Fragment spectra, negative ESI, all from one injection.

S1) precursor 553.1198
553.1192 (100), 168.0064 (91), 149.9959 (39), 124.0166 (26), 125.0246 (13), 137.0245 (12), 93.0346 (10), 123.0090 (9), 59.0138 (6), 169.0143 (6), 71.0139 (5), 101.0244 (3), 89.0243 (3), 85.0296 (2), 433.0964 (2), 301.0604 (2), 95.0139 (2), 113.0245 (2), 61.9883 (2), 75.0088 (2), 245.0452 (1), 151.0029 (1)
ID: Ion C24H25O15-, likely [M-H]- of C24H26O15; structure open. Energy setting: 27.5.
Annotated peaks: m/z 59.0138 C2H3O2- | m/z 71.0139 C3H3O2- | m/z 93.0346 C6H5O- | m/z 124.0166 C6H4O3-• | m/z 125.0246 C6H5O3- | m/z 137.0245 C7H5O3- | m/z 168.0064 C7H4O5-• | m/z 169.0143 C7H5O5- | m/z 553.1192 precursor

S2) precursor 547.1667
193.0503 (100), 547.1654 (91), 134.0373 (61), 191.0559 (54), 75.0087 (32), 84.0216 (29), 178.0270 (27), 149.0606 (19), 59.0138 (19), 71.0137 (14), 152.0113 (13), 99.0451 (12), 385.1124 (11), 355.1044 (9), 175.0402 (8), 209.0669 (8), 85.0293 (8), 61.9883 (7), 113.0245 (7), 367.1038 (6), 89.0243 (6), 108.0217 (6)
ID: Ion C23H31O15-, likely [M-H]- of C23H32O15; structure open. Energy setting: 27.5.
Annotated peaks: m/z 59.0138 C2H3O2- | m/z 71.0137 C3H3O2- | m/z 75.0087 C2H3O3- | m/z 85.0293 C4H5O2- | m/z 89.0243 C3H5O3- | m/z 99.0451 C5H7O2- | m/z 113.0245 C5H5O3- | m/z 134.0373 C8H6O2-• | m/z 149.0606 C9H9O2- | m/z 152.0113 C7H4O4-• | m/z 175.0402 C10H7O3- | m/z 178.0270 C9H6O4-• | m/z 191.0559 C7H11O6- | m/z 193.0503 C10H9O4- | m/z 209.0669 C7H13O7- | m/z 355.1044 C16H19O9- (C7H12O6 lost) | m/z 367.1038 C17H19O9- (C6H12O6 lost) | m/z 547.1654 precursor

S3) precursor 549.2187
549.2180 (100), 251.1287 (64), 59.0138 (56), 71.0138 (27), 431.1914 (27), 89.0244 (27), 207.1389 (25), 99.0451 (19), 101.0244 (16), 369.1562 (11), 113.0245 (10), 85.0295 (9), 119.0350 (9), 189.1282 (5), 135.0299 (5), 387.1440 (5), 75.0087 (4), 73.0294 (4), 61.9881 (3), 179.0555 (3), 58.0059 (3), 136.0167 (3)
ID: Ion C24H37O14-, likely [M-H]- of C24H38O14; structure open. Energy setting: 27.5.
Annotated peaks: m/z 59.0138 C2H3O2- | m/z 71.0138 C3H3O2- | m/z 73.0294 C3H5O2- | m/z 75.0087 C2H3O3- | m/z 85.0295 C4H5O2- | m/z 89.0244 C3H5O3- | m/z 99.0451 C5H7O2- | m/z 101.0244 C4H5O3- | m/z 113.0245 C5H5O3- | m/z 119.0350 C4H7O4- | m/z 135.0299 C4H7O5- | m/z 179.0555 C6H11O6- | m/z 189.1282 C13H17O- | m/z 207.1389 C13H19O2- | m/z 251.1287 C14H19O4- | m/z 369.1562 C18H25O8- (C6H12O6 lost) | m/z 549.2180 precursor

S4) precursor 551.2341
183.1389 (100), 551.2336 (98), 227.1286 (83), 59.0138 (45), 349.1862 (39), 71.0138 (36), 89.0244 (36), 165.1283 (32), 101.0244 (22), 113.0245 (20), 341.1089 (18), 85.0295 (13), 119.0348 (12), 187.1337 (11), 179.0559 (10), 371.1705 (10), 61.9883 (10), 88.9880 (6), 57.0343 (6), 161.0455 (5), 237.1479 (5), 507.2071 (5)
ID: Ion C24H39O14-, likely [M-H]- of C24H40O14; structure open. Energy setting: 27.5.
Annotated peaks: m/z 57.0343 C3H5O- | m/z 59.0138 C2H3O2- | m/z 71.0138 C3H3O2- | m/z 85.0295 C4H5O2- | m/z 88.9880 C2HO4- | m/z 89.0244 C3H5O3- | m/z 101.0244 C4H5O3- | m/z 113.0245 C5H5O3- | m/z 119.0348 C4H7O4- | m/z 161.0455 C6H9O5- | m/z 165.1283 C11H17O- | m/z 179.0559 C6H11O6- | m/z 183.1389 C11H19O2- | m/z 187.1337 C10H19O3- | m/z 227.1286 C12H19O4- | m/z 341.1089 C12H21O11- | m/z 349.1862 C16H29O8- | m/z 371.1705 C18H27O8- (C6H12O6 lost) | m/z 551.2336 precursor

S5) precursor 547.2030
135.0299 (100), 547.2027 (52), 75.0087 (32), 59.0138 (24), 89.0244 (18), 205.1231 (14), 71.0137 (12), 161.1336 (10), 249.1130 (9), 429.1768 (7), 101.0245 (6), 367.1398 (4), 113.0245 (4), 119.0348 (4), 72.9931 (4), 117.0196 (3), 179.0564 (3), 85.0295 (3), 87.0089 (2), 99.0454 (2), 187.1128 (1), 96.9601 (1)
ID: Ion C24H35O14-, likely [M-H]- of C24H36O14; structure open. Energy setting: 27.5.
Annotated peaks: m/z 59.0138 C2H3O2- | m/z 71.0137 C3H3O2- | m/z 75.0087 C2H3O3- | m/z 89.0244 C3H5O3- | m/z 101.0245 C4H5O3- | m/z 113.0245 C5H5O3- | m/z 135.0299 C4H7O5- | m/z 161.1336 C12H17- | m/z 205.1231 C13H17O2- | m/z 249.1130 C14H17O4- | m/z 367.1398 C18H23O8- (C6H12O6 lost) | m/z 429.1768 C20H29O10- (C4H6O4 lost) | m/z 547.2027 precursor

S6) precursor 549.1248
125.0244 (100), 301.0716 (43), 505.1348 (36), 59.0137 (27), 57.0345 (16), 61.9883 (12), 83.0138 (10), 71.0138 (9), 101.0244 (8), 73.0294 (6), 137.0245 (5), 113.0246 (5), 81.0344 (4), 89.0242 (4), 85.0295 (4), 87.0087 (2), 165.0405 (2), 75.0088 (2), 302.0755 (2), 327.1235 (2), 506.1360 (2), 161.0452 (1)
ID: Ion formula C25H25O14-; adduct and structure open. Energy setting: 27.5.
Annotated peaks: m/z 57.0345 C3H5O- | m/z 59.0137 C2H3O2- | m/z 71.0138 C3H3O2- | m/z 73.0294 C3H5O2- | m/z 81.0344 C5H5O- | m/z 83.0138 C4H3O2- | m/z 89.0242 C3H5O3- | m/z 101.0244 C4H5O3- | m/z 113.0246 C5H5O3- | m/z 125.0244 C6H5O3- | m/z 137.0245 C7H5O3- | m/z 301.0716 C16H13O6- | m/z 505.1348 C24H25O12- (CO2 lost)

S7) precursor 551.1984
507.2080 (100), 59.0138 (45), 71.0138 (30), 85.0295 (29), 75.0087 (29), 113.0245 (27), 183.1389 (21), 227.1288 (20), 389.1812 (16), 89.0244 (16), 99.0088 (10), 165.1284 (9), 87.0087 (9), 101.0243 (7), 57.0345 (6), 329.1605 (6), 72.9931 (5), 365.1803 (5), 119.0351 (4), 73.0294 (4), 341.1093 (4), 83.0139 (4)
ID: Ion formula C23H35O15-; adduct and structure open. Energy setting: 27.5.
Annotated peaks: m/z 57.0345 C3H5O- | m/z 59.0138 C2H3O2- | m/z 71.0138 C3H3O2- | m/z 72.9931 C2HO3- | m/z 73.0294 C3H5O2- | m/z 75.0087 C2H3O3- | m/z 85.0295 C4H5O2- | m/z 87.0087 C3H3O3- | m/z 89.0244 C3H5O3- | m/z 99.0088 C4H3O3- | m/z 101.0243 C4H5O3- | m/z 113.0245 C5H5O3- | m/z 119.0351 C4H7O4- | m/z 165.1284 C11H17O- | m/z 183.1389 C11H19O2- | m/z 227.1288 C12H19O4- | m/z 329.1605 C16H25O7- | m/z 389.1812 C18H29O9- (C5H6O6 lost) | m/z 507.2080 C22H35O13- (CO2 lost)

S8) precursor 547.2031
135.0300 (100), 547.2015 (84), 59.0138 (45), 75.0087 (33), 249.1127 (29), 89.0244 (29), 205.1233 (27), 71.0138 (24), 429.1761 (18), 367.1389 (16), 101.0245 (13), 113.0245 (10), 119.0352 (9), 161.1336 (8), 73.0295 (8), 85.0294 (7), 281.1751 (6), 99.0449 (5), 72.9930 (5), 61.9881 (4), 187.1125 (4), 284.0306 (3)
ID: Ion C24H35O14-, likely [M-H]- of C24H36O14; structure open. Energy setting: 27.5.
Annotated peaks: m/z 59.0138 C2H3O2- | m/z 71.0138 C3H3O2- | m/z 72.9930 C2HO3- | m/z 73.0295 C3H5O2- | m/z 75.0087 C2H3O3- | m/z 85.0294 C4H5O2- | m/z 89.0244 C3H5O3- | m/z 99.0449 C5H7O2- | m/z 101.0245 C4H5O3- | m/z 113.0245 C5H5O3- | m/z 119.0352 C4H7O4- | m/z 135.0300 C4H7O5- | m/z 161.1336 C12H17- | m/z 205.1233 C13H17O2- | m/z 429.1761 C20H29O10- (C4H6O4 lost) | m/z 547.2015 precursor

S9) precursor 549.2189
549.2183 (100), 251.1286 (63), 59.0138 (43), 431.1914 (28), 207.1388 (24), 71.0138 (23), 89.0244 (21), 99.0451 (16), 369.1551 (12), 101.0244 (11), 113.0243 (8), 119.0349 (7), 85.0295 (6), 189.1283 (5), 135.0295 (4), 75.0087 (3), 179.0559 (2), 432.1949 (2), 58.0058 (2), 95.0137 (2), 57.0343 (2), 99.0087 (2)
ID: Ion C24H37O14-, likely [M-H]- of C24H38O14; structure open. Energy setting: 27.5.
Annotated peaks: m/z 59.0138 C2H3O2- | m/z 71.0138 C3H3O2- | m/z 75.0087 C2H3O3- | m/z 85.0295 C4H5O2- | m/z 89.0244 C3H5O3- | m/z 99.0451 C5H7O2- | m/z 101.0244 C4H5O3- | m/z 113.0243 C5H5O3- | m/z 119.0349 C4H7O4- | m/z 135.0295 C4H7O5- | m/z 189.1283 C13H17O- | m/z 207.1388 C13H19O2- | m/z 251.1286 C14H19O4- | m/z 369.1551 C18H25O8- (C6H12O6 lost) | m/z 549.2183 precursor

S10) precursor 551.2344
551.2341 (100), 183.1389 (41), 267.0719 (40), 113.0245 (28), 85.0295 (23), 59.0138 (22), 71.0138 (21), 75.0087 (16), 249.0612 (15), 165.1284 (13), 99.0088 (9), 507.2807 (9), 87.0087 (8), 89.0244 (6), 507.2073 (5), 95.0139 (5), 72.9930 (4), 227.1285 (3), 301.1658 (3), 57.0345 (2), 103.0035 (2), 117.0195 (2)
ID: Ion C24H39O14-, likely [M-H]- of C24H40O14; structure open. Energy setting: 27.5.
Annotated peaks: m/z 57.0345 C3H5O- | m/z 59.0138 C2H3O2- | m/z 71.0138 C3H3O2- | m/z 72.9930 C2HO3- | m/z 75.0087 C2H3O3- | m/z 85.0295 C4H5O2- | m/z 87.0087 C3H3O3- | m/z 89.0244 C3H5O3- | m/z 95.0139 C5H3O2- | m/z 99.0088 C4H3O3- | m/z 103.0035 C3H3O4- | m/z 113.0245 C5H5O3- | m/z 117.0195 C4H5O4- | m/z 165.1284 C11H17O- | m/z 183.1389 C11H19O2- | m/z 227.1285 C12H19O4- | m/z 249.0612 C9H13O8- | m/z 267.0719 C9H15O9- | m/z 301.1658 C15H25O6- | m/z 551.2341 precursor

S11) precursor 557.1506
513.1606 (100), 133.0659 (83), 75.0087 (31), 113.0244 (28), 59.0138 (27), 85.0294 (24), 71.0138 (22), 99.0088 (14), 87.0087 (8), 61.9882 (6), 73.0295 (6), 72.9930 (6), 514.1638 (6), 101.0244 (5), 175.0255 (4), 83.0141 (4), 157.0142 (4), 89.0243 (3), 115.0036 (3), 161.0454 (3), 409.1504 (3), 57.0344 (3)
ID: Ion formula probably C24H29O15-. Energy setting: 27.5.
Annotated peaks: m/z 59.0138 C2H3O2- | m/z 71.0138 C3H3O2- | m/z 72.9930 C2HO3- | m/z 73.0295 C3H5O2- | m/z 75.0087 C2H3O3- | m/z 85.0294 C4H5O2- | m/z 87.0087 C3H3O3- | m/z 99.0088 C4H3O3- | m/z 101.0244 C4H5O3- | m/z 113.0244 C5H5O3- | m/z 133.0659 C9H9O- | m/z 175.0255 C6H7O6- | m/z 513.1606 C23H29O13- (CO2 lost)

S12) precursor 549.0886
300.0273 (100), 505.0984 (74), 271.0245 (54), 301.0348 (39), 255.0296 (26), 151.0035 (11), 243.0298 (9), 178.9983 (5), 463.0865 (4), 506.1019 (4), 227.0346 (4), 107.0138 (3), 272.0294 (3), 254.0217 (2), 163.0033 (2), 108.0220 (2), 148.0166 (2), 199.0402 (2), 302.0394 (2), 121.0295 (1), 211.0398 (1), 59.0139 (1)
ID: Ion C24H21O15-, likely [M-H]- of C24H22O15; structure open. Class: Flavonoids. Energy setting: 27.5.
Annotated peaks: m/z 243.0298 C13H7O5- | m/z 300.0273 C15H8O7-• | m/z 505.0984 C23H21O13- (CO2 lost)
Structure candidates for C24H22O15 [M-H]-, most likely first: 0.30 Quercetin 3-O-malonylglucoside, O=C(O)CC(=O)OCC1OC(Oc2c(-c3ccc(O)c(O)c3)oc3cc(O)cc(O)c3c2=O)C(O)C(O)C1O | 0.08 O=C(O)CC(=O)OC1C(Oc2c(-c3ccc(O)c(O)c3)oc3cc(O)cc(O)c3c2=O)OC(CO)C(O)C1O | 0.06 O=C(O)CC(=O)OC1C(O)C(CO)OC(Oc2c(-c3ccc(O)c(O)c3)oc3cc(O)cc(O)c3c2=O)C1O | 0.56 not listed

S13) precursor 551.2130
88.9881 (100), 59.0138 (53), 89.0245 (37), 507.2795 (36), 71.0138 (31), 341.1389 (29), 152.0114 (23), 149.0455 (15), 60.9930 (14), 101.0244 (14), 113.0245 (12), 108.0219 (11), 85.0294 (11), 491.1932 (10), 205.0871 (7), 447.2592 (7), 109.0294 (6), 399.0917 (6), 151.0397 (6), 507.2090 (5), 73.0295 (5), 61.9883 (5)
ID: Formula C27H36O12 ([M-H]-), rings plus double bonds: 10. No structure assigned. Energy setting: 27.5.
Annotated peaks: m/z 59.0138 C2H3O2- | m/z 60.9930 CHO3- | m/z 71.0138 C3H3O2- | m/z 73.0295 C3H5O2- | m/z 85.0294 C4H5O2- | m/z 88.9881 C2HO4- | m/z 89.0245 C3H5O3- | m/z 101.0244 C4H5O3- | m/z 108.0219 C6H4O2-• | m/z 109.0294 C6H5O2- | m/z 113.0245 C5H5O3- | m/z 149.0455 C5H9O5- | m/z 151.0397 C8H7O3- | m/z 152.0114 C7H4O4-• | m/z 205.0871 C12H13O3- | m/z 341.1389 C20H21O5- | m/z 491.1932 C25H31O10- (C2H4O2 lost)

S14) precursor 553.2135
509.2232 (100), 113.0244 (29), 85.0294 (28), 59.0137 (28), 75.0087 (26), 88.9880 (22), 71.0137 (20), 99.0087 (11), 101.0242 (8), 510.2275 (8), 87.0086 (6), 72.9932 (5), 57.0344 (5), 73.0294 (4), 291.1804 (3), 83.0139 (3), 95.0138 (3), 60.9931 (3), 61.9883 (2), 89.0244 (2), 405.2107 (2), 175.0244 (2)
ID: Ion C23H37O15-, likely [M-H]- of C23H38O15; structure open. Energy setting: 27.5.
Annotated peaks: m/z 57.0344 C3H5O- | m/z 59.0137 C2H3O2- | m/z 71.0137 C3H3O2- | m/z 72.9932 C2HO3- | m/z 73.0294 C3H5O2- | m/z 75.0087 C2H3O3- | m/z 85.0294 C4H5O2- | m/z 87.0086 C3H3O3- | m/z 88.9880 C2HO4- | m/z 99.0087 C4H3O3- | m/z 101.0242 C4H5O3- | m/z 113.0244 C5H5O3- | m/z 509.2232 C22H37O13- (CO2 lost)

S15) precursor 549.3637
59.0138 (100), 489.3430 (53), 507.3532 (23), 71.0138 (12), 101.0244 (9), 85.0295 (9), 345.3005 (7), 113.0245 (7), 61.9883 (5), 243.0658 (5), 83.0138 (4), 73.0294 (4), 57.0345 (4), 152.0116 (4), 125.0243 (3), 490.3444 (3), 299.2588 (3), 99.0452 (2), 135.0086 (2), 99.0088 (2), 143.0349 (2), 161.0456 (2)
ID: Ion formula C28H53O10-; adduct and structure open. Energy setting: 27.5.
Annotated peaks: m/z 57.0345 C3H5O- | m/z 59.0138 C2H3O2- | m/z 71.0138 C3H3O2- | m/z 73.0294 C3H5O2- | m/z 83.0138 C4H3O2- | m/z 85.0295 C4H5O2- | m/z 101.0244 C4H5O3- | m/z 113.0245 C5H5O3- | m/z 243.0658 C14H11O4- | m/z 345.3005 C20H41O4- | m/z 489.3430 C26H49O8- (C2H4O2 lost) | m/z 507.3532 C26H51O9- (C2H2O lost)

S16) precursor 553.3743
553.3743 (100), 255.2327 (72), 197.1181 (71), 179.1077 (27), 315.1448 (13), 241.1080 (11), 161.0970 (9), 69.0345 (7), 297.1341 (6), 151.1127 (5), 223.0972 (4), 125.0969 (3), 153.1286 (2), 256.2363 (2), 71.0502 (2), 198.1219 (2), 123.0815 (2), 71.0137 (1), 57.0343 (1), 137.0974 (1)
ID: Ion formula C31H53O8-; adduct and structure open. Energy setting: 27.5.
Annotated peaks: m/z 69.0345 C4H5O- | m/z 125.0969 C8H13O- | m/z 151.1127 C10H15O- | m/z 161.0970 C11H13O- | m/z 179.1077 C11H15O2- | m/z 197.1181 C11H17O3- | m/z 223.0972 C12H15O4- | m/z 241.1080 C12H17O5- | m/z 255.2327 C16H31O2- | m/z 297.1341 C15H21O6- | m/z 315.1448 C15H23O7- | m/z 553.3743 precursor

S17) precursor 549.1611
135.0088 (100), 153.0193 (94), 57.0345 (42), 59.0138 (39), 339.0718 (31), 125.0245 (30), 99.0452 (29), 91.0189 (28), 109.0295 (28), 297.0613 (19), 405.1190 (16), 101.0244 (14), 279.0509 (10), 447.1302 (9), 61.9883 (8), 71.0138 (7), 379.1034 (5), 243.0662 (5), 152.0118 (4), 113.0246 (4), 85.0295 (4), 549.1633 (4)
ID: Ion C26H29O13-, likely [M-H]- of C26H30O13; structure open. Energy setting: 27.5.
Annotated peaks: m/z 57.0345 C3H5O- | m/z 59.0138 C2H3O2- | m/z 71.0138 C3H3O2- | m/z 99.0452 C5H7O2- | m/z 101.0244 C4H5O3- | m/z 109.0295 C6H5O2- | m/z 125.0245 C6H5O3- | m/z 153.0193 C7H5O4- | m/z 243.0662 C14H11O4- | m/z 279.0509 C13H11O7- | m/z 297.0613 C13H13O8- | m/z 339.0718 C15H15O9- | m/z 379.1034 C18H19O9- (C8H10O4 lost) | m/z 405.1190 C20H21O9- (C6H8O4 lost) | m/z 447.1302 C22H23O10- (C4H6O3 lost) | m/z 549.1633 precursor

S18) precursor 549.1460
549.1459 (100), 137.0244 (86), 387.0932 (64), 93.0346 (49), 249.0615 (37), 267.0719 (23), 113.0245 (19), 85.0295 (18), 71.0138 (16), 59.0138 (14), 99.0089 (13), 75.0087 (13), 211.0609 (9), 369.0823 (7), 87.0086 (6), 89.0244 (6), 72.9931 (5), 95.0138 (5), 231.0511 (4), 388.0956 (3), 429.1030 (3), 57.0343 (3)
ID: Ion formula C22H29O16-; adduct and structure open. Energy setting: 27.5.
Annotated peaks: m/z 59.0138 C2H3O2- | m/z 71.0138 C3H3O2- | m/z 72.9931 C2HO3- | m/z 75.0087 C2H3O3- | m/z 85.0295 C4H5O2- | m/z 87.0086 C3H3O3- | m/z 89.0244 C3H5O3- | m/z 93.0346 C6H5O- | m/z 95.0138 C5H3O2- | m/z 99.0089 C4H3O3- | m/z 113.0245 C5H5O3- | m/z 137.0244 C7H5O3- | m/z 211.0609 C10H11O5- | m/z 231.0511 C9H11O7- | m/z 249.0615 C9H13O8- | m/z 267.0719 C9H15O9- | m/z 369.0823 C16H17O10- (C6H12O6 lost) | m/z 387.0932 C16H19O11- (C6H10O5 lost) | m/z 549.1459 precursor

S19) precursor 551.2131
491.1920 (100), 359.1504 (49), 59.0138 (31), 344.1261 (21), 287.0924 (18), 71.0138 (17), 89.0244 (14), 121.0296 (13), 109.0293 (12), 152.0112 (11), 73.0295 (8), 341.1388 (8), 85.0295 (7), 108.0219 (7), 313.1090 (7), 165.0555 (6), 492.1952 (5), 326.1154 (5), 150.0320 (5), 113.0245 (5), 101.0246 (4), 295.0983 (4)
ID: Ion formula C27H35O12-; adduct and structure open. Energy setting: 27.5.
Annotated peaks: m/z 59.0138 C2H3O2- | m/z 71.0138 C3H3O2- | m/z 73.0295 C3H5O2- | m/z 85.0295 C4H5O2- | m/z 89.0244 C3H5O3- | m/z 101.0246 C4H5O3- | m/z 109.0293 C6H5O2- | m/z 113.0245 C5H5O3- | m/z 121.0296 C7H5O2- | m/z 152.0112 C7H4O4-• | m/z 165.0555 C9H9O3- | m/z 287.0924 C16H15O5- | m/z 295.0983 C18H15O4- | m/z 313.1090 C18H17O5- | m/z 341.1388 C20H21O5- | m/z 344.1261 C19H20O6-• | m/z 359.1504 C20H23O6- (C7H12O6 lost) | m/z 491.1920 C25H31O10- (C2H4O2 lost)

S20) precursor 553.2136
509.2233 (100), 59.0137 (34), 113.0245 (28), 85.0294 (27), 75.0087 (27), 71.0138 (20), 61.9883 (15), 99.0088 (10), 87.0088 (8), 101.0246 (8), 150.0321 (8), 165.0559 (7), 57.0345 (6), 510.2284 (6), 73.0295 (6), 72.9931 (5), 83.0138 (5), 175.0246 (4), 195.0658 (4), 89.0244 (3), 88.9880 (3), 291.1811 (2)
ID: Ion formula C23H37O15-; adduct and structure open. Energy setting: 27.5.
Annotated peaks: m/z 57.0345 C3H5O- | m/z 59.0137 C2H3O2- | m/z 71.0138 C3H3O2- | m/z 72.9931 C2HO3- | m/z 73.0295 C3H5O2- | m/z 75.0087 C2H3O3- | m/z 83.0138 C4H3O2- | m/z 85.0294 C4H5O2- | m/z 87.0088 C3H3O3- | m/z 99.0088 C4H3O3- | m/z 101.0246 C4H5O3- | m/z 113.0245 C5H5O3- | m/z 165.0559 C9H9O3- | m/z 509.2233 C22H37O13- (CO2 lost)

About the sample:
Study organism: Robinia pseudoacacia
MS platform: Q Exactive
Dataset: Reference metabolome of Robinia pseudoacacia, several tissues, redundant spectra removed
